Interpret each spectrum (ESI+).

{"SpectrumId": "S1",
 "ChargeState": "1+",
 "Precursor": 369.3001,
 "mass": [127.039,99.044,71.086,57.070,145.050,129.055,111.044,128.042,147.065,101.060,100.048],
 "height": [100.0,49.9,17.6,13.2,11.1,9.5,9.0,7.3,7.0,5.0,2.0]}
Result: Ion C22H41O4+, likely [M+H]+ of C22H40O4; structure open. Observed at 434 s.
Peak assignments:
  147.065: C6H11O4+
  145.050: C6H9O4+
  129.055: C6H9O3+
  127.039: C6H7O3+
  111.044: C6H7O2+
  101.060: C5H9O2+
  99.044: C5H7O2+
  71.086: C5H11+
  57.070: C4H9+

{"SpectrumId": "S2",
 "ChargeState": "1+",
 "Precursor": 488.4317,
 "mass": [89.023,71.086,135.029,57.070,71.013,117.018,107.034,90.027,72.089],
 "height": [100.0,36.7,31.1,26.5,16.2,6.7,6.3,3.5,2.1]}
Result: Ion C28H58NO5+, likely [M+NH4]+ of C28H54O5; structure open. Observed at 483 s.
Peak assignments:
  135.029: C4H7O5+
  117.018: C4H5O4+
  107.034: C3H7O4+
  89.023: C3H5O3+
  71.086: C5H11+
  71.013: C3H3O2+
  57.070: C4H9+

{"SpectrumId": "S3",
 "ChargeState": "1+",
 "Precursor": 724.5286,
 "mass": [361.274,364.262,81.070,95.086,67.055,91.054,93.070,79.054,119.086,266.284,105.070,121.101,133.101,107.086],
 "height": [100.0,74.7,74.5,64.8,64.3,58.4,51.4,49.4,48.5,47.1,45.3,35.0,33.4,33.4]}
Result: Ion formula C41H75NO7P+; adduct and structure open. Observed at 492 s.
Peak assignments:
  364.262: C18H39NO4P+
  361.274: C23H37O3+
  266.284: C18H36N+
  133.101: C10H13+
  121.101: C9H13+
  119.086: C9H11+
  107.086: C8H11+
  105.070: C8H9+
  95.086: C7H11+
  93.070: C7H9+
  91.054: C7H7+
  81.070: C6H9+
  79.054: C6H7+
  67.055: C5H7+

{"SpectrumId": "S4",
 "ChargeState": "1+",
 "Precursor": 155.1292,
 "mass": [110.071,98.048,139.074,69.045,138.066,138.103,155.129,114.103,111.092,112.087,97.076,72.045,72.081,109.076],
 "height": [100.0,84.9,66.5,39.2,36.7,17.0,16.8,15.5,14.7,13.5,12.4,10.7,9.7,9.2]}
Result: Ion formula C7H15N4+; adduct and structure open. Observed at 457 s.
Peak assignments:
  155.129: C7H15N4+ precursor
  138.103: C7H12N3+ (loss of NH3)
  114.103: C5H12N3+ (loss of C2H3N)
  112.087: C5H10N3+ (loss of C2H5N)
  111.092: C6H11N2+ (loss of CH4N2)
  110.071: C5H8N3+ (loss of C2H7N)
  109.076: C6H9N2+ (loss of CH6N2)
  97.076: C5H9N2+ (loss of C2H6N2)
  72.081: C4H10N+ (loss of C3H5N3)
  69.045: C3H5N2+ (loss of C4H10N2)

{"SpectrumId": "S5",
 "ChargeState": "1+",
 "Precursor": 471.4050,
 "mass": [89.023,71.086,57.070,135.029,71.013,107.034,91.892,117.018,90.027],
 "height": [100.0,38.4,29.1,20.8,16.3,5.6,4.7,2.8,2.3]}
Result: Ion formula C28H55O5+; adduct and structure open. Observed at 482 s.
Peak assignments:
  135.029: C4H7O5+
  107.034: C3H7O4+
  89.023: C3H5O3+
  71.086: C5H11+
  71.013: C3H3O2+
  57.070: C4H9+

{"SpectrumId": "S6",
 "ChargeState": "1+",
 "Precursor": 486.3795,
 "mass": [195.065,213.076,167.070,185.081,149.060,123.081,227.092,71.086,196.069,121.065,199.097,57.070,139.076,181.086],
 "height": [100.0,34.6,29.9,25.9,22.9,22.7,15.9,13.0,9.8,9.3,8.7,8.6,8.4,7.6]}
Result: Ion C27H52NO6+, likely [M+NH4]+ of C27H48O6; structure open. Observed at 439 s.
Peak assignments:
  227.092: C11H15O5+
  213.076: C10H13O5+
  199.097: C10H15O4+
  195.065: C10H11O4+
  185.081: C9H13O4+
  181.086: C10H13O3+
  167.070: C9H11O3+
  149.060: C9H9O2+
  139.076: C8H11O2+
  123.081: C8H11O+
  121.065: C8H9O+
  71.086: C5H11+
  57.070: C4H9+

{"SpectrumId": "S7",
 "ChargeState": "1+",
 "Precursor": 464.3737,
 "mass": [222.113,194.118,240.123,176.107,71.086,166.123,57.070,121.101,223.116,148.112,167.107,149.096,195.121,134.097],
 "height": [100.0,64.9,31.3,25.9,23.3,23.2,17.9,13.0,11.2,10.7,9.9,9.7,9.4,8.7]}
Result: Ion formula C28H50NO4+; adduct and structure open. Class: Fatty Acyls. Observed at 433 s.
Peak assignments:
  240.123: C12H18NO4+
  222.113: C12H16NO3+
  194.118: C11H16NO2+
  176.107: C11H14NO+
  167.107: C10H15O2+
  166.123: C10H16NO+
  149.096: C10H13O+
  148.112: C10H14N+
  134.097: C9H12N+
  121.101: C9H13+
  71.086: C5H11+
  57.070: C4H9+

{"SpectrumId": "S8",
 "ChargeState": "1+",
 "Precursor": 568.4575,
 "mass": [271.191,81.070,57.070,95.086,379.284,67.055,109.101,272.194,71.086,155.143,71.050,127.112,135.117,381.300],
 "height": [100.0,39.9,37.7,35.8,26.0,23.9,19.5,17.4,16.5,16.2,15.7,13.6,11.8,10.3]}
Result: triacylglycerol; TG 30:2; C33H58O6; [M+NH4]+. Observed at 477 s.
Peak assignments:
  381.300: C23H41O4+ (loss of C10H21NO2)
  379.284: C23H39O4+ (loss of C10H23NO2)
  271.191: C15H27O4+
  155.143: C10H19O+
  135.117: C10H15+
  127.112: C8H15O+
  109.101: C8H13+
  95.086: C7H11+
  81.070: C6H9+
  71.086: C5H11+
  71.050: C4H7O+
  67.055: C5H7+
  57.070: C4H9+

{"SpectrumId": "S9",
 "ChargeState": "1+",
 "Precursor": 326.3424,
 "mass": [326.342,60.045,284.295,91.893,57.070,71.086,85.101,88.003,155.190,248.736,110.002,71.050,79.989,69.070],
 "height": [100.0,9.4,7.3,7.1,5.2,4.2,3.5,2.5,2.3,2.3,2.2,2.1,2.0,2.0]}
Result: Ion formula C21H44NO+; adduct and structure open. Observed at 435 s.
Peak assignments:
  326.342: C21H44NO+ precursor
  284.295: C18H38NO+ (loss of C3H6)
  85.101: C6H13+
  71.086: C5H11+
  71.050: C4H7O+
  69.070: C5H9+
  60.045: C2H6NO+
  57.070: C4H9+
Structure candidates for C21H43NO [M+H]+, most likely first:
  N-propyloctadecanamide, CCCCCCCCCCCCCCCCCC(=O)NCCC: 21%
  N-nonadecylacetamide, CCCCCCCCCCCCCCCCCCCNC(C)=O: 9%
  not listed: 70%

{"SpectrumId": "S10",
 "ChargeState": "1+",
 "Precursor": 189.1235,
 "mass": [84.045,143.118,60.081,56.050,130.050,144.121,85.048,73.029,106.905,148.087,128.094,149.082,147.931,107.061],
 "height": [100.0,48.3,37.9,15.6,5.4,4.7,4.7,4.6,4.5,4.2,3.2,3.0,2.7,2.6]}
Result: Ion C8H17N2O3+, likely [M+H]+ of C8H16N2O3; structure open. Observed at 488 s.
Peak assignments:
  143.118: C7H15N2O+ (loss of CH2O2)
  130.050: C5H8NO3+ (loss of C3H9N)
  84.045: C4H6NO+ (loss of C4H11NO2)
  73.029: C3H5O2+ (loss of C5H12N2O)
  60.081: C3H10N+ (loss of C5H7NO3)
  56.050: C3H6N+ (loss of C5H11NO3)
Structure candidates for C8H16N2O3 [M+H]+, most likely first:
  CC(C)NC(=O)CCC(N)C(=O)O: 25%
  2-amino-5-oxo-5-(propylamino)pentanoic acid, CCCNC(=O)CCC(N)C(=O)O: 12%
  DIBOA tetrahexose, C[N+](C)(C)C(CCC(N)=O)C(=O)[O-]: 6%
  not listed: 57%

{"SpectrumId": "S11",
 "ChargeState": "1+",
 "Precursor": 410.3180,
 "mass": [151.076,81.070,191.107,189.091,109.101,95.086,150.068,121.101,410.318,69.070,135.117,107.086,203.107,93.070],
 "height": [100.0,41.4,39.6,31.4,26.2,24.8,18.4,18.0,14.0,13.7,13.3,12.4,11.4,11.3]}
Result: Precursor ion composition C28H42O2+; no structure assigned. Observed at 437 s.
Peak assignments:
  410.318: C28H42O2+ precursor
  203.107: C13H15O2+
  191.107: C12H15O2+
  189.091: C12H13O2+
  151.076: C9H11O2+
  150.068: C9H10O2+•
  135.117: C10H15+
  121.101: C9H13+
  109.101: C8H13+
  107.086: C8H11+
  95.086: C7H11+
  93.070: C7H9+
  81.070: C6H9+
  69.070: C5H9+

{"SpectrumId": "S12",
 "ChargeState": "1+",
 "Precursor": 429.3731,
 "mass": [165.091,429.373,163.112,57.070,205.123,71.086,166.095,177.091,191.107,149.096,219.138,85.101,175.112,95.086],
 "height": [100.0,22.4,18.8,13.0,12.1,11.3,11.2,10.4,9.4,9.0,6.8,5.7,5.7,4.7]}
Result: Ion formula C29H49O2+; adduct and structure open. Class: Prenol lipids. Observed at 466 s.
Peak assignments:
  429.373: C29H49O2+ precursor
  219.138: C14H19O2+
  205.123: C13H17O2+
  191.107: C12H15O2+
  177.091: C11H13O2+
  175.112: C12H15O+
  165.091: C10H13O2+
  163.112: C11H15O+
  149.096: C10H13O+
  95.086: C7H11+
  85.101: C6H13+
  71.086: C5H11+
  57.070: C4H9+

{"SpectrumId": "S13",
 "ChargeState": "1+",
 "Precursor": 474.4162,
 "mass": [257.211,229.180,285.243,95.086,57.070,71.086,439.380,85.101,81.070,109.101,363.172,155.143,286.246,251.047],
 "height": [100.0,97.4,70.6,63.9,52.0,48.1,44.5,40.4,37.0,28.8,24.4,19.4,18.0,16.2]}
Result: Lipid: DG 24:0 (C27H52O5, [M+NH4]+). Observed at 460 s.
Peak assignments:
  439.380: C27H51O4+ (loss of H2O + NH3)
  285.243: C17H33O3+ (loss of C10H23NO2)
  257.211: C15H29O3+
  229.180: C13H25O3+
  155.143: C10H19O+
  109.101: C8H13+
  95.086: C7H11+
  85.101: C6H13+
  81.070: C6H9+
  71.086: C5H11+
  57.070: C4H9+

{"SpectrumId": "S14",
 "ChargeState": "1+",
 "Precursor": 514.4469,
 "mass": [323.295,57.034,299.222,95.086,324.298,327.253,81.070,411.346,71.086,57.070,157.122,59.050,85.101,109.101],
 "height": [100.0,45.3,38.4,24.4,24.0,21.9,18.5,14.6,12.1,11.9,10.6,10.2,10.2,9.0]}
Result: The ion is best explained as C30H60NO5+. Observed at 472 s.
Peak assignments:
  411.346: C25H47O4+ (loss of C5H13NO)
  327.253: C19H35O4+ (loss of C11H25NO)
  323.295: C21H39O2+ (loss of C9H21NO3)
  299.222: C17H31O4+
  157.122: C9H17O2+
  109.101: C8H13+
  95.086: C7H11+
  85.101: C6H13+
  81.070: C6H9+
  71.086: C5H11+
  59.050: C3H7O+
  57.070: C4H9+
  57.034: C3H5O+

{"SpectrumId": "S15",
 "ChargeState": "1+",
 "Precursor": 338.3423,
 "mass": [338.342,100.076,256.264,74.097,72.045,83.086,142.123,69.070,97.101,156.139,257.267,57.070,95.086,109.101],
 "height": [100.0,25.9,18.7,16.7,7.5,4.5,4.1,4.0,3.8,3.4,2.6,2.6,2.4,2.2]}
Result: Ion C22H44NO+, likely [M+H]+ of C22H43NO; structure open. Observed at 432 s.
Peak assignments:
  338.342: C22H44NO+ precursor
  256.264: C16H34NO+ (loss of C6H10)
  156.139: C9H18NO+ (loss of C13H26)
  142.123: C8H16NO+ (loss of C14H28)
  109.101: C8H13+
  100.076: C5H10NO+
  97.101: C7H13+
  95.086: C7H11+
  83.086: C6H11+
  74.097: C4H12N+
  72.045: C3H6NO+
  69.070: C5H9+
  57.070: C4H9+

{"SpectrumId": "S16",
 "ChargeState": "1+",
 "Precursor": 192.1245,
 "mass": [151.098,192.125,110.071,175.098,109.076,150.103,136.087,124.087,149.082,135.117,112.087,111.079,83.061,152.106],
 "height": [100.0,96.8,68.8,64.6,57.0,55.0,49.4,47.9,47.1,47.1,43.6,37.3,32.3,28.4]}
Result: Ion formula C9H14N5+; adduct and structure open. Observed at 457 s.
Peak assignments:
  192.125: C9H14N5+ precursor
  175.098: C9H11N4+ (loss of NH3)
  152.106: C7H12N4+•
  151.098: C7H11N4+ (loss of C2H3N)
  150.103: C8H12N3+ (loss of CH2N2)
  149.082: C7H9N4+ (loss of C2H5N)
  136.087: C7H10N3+ (loss of C2H4N2)
  124.087: C6H10N3+ (loss of C3H4N2)
  112.087: C5H10N3+ (loss of C4H4N2)
  110.071: C5H8N3+ (loss of C4H6N2)
  109.076: C6H9N2+ (loss of C3H5N3)
  83.061: C4H7N2+ (loss of C5H7N3)

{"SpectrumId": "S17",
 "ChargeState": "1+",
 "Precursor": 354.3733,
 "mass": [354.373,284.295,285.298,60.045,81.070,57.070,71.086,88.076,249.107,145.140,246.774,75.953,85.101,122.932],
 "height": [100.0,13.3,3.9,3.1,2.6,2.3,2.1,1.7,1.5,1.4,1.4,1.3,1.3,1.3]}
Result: Ion C23H48NO+, likely [M+H]+ of C23H47NO; structure open. Observed at 451 s.
Peak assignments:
  354.373: C23H48NO+ precursor
  284.295: C18H38NO+ (loss of C5H10)
  88.076: C4H10NO+
  85.101: C6H13+
  81.070: C6H9+
  71.086: C5H11+
  60.045: C2H6NO+
  57.070: C4H9+
Structure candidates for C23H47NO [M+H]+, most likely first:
  N-(3-methylbutyl)octadecanamide, CCCCCCCCCCCCCCCCCC(=O)NCCC(C)C: 13%
  N-pentan-3-yloctadecanamide, CCCCCCCCCCCCCCCCCC(=O)NC(CC)CC: 8%
  N-(3-methylbutan-2-yl)octadecanamide, CCCCCCCCCCCCCCCCCC(=O)NC(C)C(C)C: 5%
  amylamine-C18:0, CCCCCCCCCCCCCCCCCC(=O)NCCCCC: 5%
  not listed: 69%

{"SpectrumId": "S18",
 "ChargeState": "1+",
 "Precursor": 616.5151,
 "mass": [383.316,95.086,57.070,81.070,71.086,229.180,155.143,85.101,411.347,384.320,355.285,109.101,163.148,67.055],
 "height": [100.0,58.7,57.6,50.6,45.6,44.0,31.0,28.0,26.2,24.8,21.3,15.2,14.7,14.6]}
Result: Ion formula C35H70NO7+; adduct and structure open. Observed at 482 s.
Peak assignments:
  411.347: C25H47O4+
  383.316: C23H43O4+
  355.285: C21H39O4+
  229.180: C13H25O3+
  163.148: C12H19+
  155.143: C10H19O+
  109.101: C8H13+
  95.086: C7H11+
  85.101: C6H13+
  81.070: C6H9+
  71.086: C5H11+
  67.055: C5H7+
  57.070: C4H9+

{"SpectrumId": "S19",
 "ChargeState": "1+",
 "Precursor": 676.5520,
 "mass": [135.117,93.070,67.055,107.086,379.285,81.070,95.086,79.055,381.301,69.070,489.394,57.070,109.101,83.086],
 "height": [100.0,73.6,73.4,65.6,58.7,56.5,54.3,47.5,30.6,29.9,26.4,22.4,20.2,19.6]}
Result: triacylglycerol; TG 38:4; C41H70O6; [M+NH4]+. Observed at 456 s.
Peak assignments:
  489.394: C31H53O4+ (loss of C10H21NO2)
  381.301: C23H41O4+
  379.285: C23H39O4+
  135.117: C10H15+
  109.101: C8H13+
  107.086: C8H11+
  95.086: C7H11+
  93.070: C7H9+
  83.086: C6H11+
  81.070: C6H9+
  79.055: C6H7+
  69.070: C5H9+
  67.055: C5H7+
  57.070: C4H9+

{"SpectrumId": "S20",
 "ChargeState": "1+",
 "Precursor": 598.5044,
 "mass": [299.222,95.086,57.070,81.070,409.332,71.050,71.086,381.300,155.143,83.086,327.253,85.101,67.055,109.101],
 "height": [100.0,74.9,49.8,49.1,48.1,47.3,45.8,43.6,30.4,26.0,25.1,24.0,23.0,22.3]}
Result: Level 3: TG 32:1 | C35H64O6 | [M+NH4]+. Sum composition; the individual chains are not resolved. Observed at 437 s.
Peak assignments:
  409.332: C25H45O4+ (loss of C10H23NO2)
  381.300: C23H41O4+
  327.253: C19H35O4+
  299.222: C17H31O4+
  155.143: C10H19O+
  109.101: C8H13+
  95.086: C7H11+
  85.101: C6H13+
  83.086: C6H11+
  81.070: C6H9+
  71.086: C5H11+
  71.050: C4H7O+
  67.055: C5H7+
  57.070: C4H9+

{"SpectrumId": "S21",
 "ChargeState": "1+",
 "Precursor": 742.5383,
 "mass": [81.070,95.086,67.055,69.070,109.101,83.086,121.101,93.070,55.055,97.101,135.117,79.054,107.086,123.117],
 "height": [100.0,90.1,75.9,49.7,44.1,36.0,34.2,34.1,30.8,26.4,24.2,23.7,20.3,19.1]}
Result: Ion formula C41H77NO8P+; adduct and structure open. Observed at 489 s.
Peak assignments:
  135.117: C10H15+
  123.117: C9H15+
  121.101: C9H13+
  109.101: C8H13+
  107.086: C8H11+
  97.101: C7H13+
  95.086: C7H11+
  93.070: C7H9+
  83.086: C6H11+
  81.070: C6H9+
  79.054: C6H7+
  69.070: C5H9+
  67.055: C5H7+
  55.055: C4H7+

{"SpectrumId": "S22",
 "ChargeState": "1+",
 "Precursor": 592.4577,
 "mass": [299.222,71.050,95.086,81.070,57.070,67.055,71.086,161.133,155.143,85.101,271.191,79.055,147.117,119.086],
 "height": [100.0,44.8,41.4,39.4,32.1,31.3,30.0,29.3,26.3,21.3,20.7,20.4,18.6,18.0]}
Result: Tentative composition C35H62NO6+. Observed at 467 s.
Peak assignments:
  299.222: C17H31O4+
  271.191: C15H27O4+
  161.133: C12H17+
  155.143: C10H19O+
  147.117: C11H15+
  119.086: C9H11+
  95.086: C7H11+
  85.101: C6H13+
  81.070: C6H9+
  79.055: C6H7+
  71.086: C5H11+
  71.050: C4H7O+
  67.055: C5H7+
  57.070: C4H9+

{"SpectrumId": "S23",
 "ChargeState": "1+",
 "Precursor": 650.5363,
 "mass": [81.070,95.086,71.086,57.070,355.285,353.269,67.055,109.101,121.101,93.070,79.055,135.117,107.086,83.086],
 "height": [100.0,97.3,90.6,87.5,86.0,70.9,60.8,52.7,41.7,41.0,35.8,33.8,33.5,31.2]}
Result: [M+NH4]+ of TG 36:3, C39H68O6 (rule-based lipid annotation). Sum composition; the individual chains are not resolved. Observed at 454 s.
Peak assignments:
  355.285: C21H39O4+
  353.269: C21H37O4+
  135.117: C10H15+
  121.101: C9H13+
  109.101: C8H13+
  107.086: C8H11+
  95.086: C7H11+
  93.070: C7H9+
  83.086: C6H11+
  81.070: C6H9+
  79.055: C6H7+
  71.086: C5H11+
  67.055: C5H7+
  57.070: C4H9+

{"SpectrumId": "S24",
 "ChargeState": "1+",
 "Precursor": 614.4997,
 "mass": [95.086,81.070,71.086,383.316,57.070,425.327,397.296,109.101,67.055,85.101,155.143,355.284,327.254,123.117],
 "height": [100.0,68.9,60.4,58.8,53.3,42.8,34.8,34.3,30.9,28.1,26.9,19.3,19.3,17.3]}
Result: Ion formula C35H68NO7+; adduct and structure open. Class: Glycerolipids. Observed at 471 s.
Peak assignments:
  425.327: C25H45O5+ (loss of C10H23NO2)
  397.296: C23H41O5+
  383.316: C23H43O4+
  355.284: C21H39O4+
  327.254: C19H35O4+
  155.143: C10H19O+
  123.117: C9H15+
  109.101: C8H13+
  95.086: C7H11+
  85.101: C6H13+
  81.070: C6H9+
  71.086: C5H11+
  67.055: C5H7+
  57.070: C4H9+

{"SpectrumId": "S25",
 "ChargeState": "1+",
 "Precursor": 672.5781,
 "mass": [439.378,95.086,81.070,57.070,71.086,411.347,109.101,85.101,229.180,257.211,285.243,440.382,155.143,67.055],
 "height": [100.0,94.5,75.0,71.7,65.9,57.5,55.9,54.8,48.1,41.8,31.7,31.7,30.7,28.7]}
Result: Ion formula C39H78NO7+; adduct and structure open. Observed at 462 s.
Peak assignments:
  439.378: C27H51O4+
  411.347: C25H47O4+
  285.243: C17H33O3+
  257.211: C15H29O3+
  229.180: C13H25O3+
  155.143: C10H19O+
  109.101: C8H13+
  95.086: C7H11+
  85.101: C6H13+
  81.070: C6H9+
  71.086: C5H11+
  67.055: C5H7+
  57.070: C4H9+

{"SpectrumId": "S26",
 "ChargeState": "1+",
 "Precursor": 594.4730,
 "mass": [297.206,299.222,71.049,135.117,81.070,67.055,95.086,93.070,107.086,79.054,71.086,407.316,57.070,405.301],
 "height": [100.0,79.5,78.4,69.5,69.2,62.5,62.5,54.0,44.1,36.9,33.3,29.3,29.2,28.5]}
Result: Level 3: TG 32:3 | C35H60O6 | [M+NH4]+. Only the total of carbons and double bonds is known. Observed at 480 s.
Peak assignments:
  407.316: C25H43O4+ (loss of C10H21NO2)
  405.301: C25H41O4+ (loss of C10H23NO2)
  299.222: C17H31O4+
  297.206: C17H29O4+
  135.117: C10H15+
  107.086: C8H11+
  95.086: C7H11+
  93.070: C7H9+
  81.070: C6H9+
  79.054: C6H7+
  71.086: C5H11+
  71.049: C4H7O+
  67.055: C5H7+
  57.070: C4H9+

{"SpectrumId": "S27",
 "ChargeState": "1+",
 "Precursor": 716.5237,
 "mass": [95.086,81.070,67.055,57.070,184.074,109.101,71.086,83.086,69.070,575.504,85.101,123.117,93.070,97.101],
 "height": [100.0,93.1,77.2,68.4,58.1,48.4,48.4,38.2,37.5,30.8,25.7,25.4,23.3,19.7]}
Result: Ion formula C39H75NO8P+; adduct and structure open. Class: Glycerophospholipids. Observed at 491 s.
Peak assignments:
  575.504: C37H67O4+ (loss of C2H8NO4P)
  184.074: C5H15NO4P+
  123.117: C9H15+
  109.101: C8H13+
  97.101: C7H13+
  95.086: C7H11+
  93.070: C7H9+
  85.101: C6H13+
  83.086: C6H11+
  81.070: C6H9+
  71.086: C5H11+
  69.070: C5H9+
  67.055: C5H7+
  57.070: C4H9+

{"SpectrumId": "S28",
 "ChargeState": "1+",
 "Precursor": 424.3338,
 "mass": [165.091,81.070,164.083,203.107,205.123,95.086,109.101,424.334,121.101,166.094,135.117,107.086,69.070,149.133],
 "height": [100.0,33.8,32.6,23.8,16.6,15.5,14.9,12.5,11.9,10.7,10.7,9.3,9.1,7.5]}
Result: Level 4: C29H44O2+. Observed at 445 s.
Peak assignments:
  424.334: C29H44O2+ precursor
  205.123: C13H17O2+
  203.107: C13H15O2+
  165.091: C10H13O2+
  164.083: C10H12O2+•
  149.133: C11H17+
  135.117: C10H15+
  121.101: C9H13+
  109.101: C8H13+
  107.086: C8H11+
  95.086: C7H11+
  81.070: C6H9+
  69.070: C5H9+

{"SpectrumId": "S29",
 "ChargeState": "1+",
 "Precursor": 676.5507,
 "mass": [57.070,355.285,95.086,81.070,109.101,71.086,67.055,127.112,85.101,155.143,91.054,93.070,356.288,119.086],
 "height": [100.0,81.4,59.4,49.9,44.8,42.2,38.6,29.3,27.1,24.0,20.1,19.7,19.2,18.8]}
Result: Ion C41H74NO6+, likely [M+NH4]+ of C41H70O6; structure open. Observed at 477 s.
Peak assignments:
  355.285: C21H39O4+
  155.143: C10H19O+
  127.112: C8H15O+
  119.086: C9H11+
  109.101: C8H13+
  95.086: C7H11+
  93.070: C7H9+
  91.054: C7H7+
  85.101: C6H13+
  81.070: C6H9+
  71.086: C5H11+
  67.055: C5H7+
  57.070: C4H9+

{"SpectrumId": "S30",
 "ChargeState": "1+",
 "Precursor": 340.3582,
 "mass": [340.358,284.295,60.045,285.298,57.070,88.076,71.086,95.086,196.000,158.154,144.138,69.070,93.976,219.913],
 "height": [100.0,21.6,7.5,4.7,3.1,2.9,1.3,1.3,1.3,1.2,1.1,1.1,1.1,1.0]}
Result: Ion C22H46NO+, likely [M+H]+ of C22H45NO; structure open. Observed at 442 s.
Peak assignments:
  340.358: C22H46NO+ precursor
  284.295: C18H38NO+ (loss of C4H8)
  158.154: C9H20NO+ (loss of C13H26)
  144.138: C8H18NO+ (loss of C14H28)
  95.086: C7H11+
  88.076: C4H10NO+
  71.086: C5H11+
  69.070: C5H9+
  60.045: C2H6NO+
  57.070: C4H9+
Structure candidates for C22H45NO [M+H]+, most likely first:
  N-butyloctadecanamide, CCCCCCCCCCCCCCCCCC(=O)NCCCC: 12%
  not listed: 88%

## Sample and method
Source: Mus musculus
Mass spectrometer: Q Exactive
Method: C18 positive mode DDA Q Exactive
Title: Maternal Infant Mouse Antibiotics
MassIVE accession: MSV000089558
